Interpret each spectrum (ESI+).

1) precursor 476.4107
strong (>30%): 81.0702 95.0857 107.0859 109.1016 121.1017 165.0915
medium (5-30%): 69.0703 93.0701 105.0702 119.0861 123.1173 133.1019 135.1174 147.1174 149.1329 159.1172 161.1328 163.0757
Likely formula C30H50O3 ([M+NH4]+, ion C30H54NO3+). (p = 0.94). RT 5.7 min.

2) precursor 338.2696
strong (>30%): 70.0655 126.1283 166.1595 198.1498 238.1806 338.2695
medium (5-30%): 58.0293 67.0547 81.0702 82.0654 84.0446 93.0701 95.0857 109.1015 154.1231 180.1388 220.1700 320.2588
Composition C20H36NO3+; not identified further. (p = 0.97). RT 5.7 min.

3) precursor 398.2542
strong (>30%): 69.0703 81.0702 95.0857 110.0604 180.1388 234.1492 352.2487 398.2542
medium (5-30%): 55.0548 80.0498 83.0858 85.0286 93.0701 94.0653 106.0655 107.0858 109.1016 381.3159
Composition C21H36NO6+; not identified further. (p = 0.97). RT 5.7 min.

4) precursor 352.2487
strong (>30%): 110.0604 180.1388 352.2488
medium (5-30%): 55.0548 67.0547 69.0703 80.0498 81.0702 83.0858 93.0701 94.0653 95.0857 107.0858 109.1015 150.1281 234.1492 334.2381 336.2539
Composition C20H34NO4+; not identified further. (p = 0.99). RT 5.7 min.

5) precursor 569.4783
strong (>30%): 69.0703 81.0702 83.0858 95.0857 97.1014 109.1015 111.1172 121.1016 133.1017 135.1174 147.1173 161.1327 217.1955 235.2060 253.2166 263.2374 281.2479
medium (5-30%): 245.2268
Tentative composition C34H65O6+. (p = 0.85). RT 5.7 min.

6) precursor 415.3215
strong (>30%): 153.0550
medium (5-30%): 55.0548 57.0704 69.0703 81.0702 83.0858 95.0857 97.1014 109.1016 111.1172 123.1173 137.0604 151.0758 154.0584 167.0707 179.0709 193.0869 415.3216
Composition C27H43O3+; not identified further. Class: Prenol lipids. (p = 0.99). RT 5.7 min.

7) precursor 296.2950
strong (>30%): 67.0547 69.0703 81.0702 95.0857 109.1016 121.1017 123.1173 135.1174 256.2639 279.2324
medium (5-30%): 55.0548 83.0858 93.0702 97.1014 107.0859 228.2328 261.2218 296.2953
Composition C19H38NO+; not identified further. (p = 0.92). RT 5.7 min.

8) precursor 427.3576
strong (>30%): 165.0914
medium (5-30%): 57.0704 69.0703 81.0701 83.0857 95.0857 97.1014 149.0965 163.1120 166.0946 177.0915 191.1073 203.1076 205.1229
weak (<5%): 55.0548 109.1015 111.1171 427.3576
Composition C29H47O2+; not identified further. (p = 0.99). RT 5.7 min.

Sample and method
Organism: Mus musculus
Acquired on: Q-Exactive
Study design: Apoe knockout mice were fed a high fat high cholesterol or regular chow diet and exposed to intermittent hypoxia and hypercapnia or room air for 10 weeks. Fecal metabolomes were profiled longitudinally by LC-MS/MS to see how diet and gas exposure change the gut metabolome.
Genotype: Apoe knockout
Material: feces
Title: ApoEKO IHC mousegut
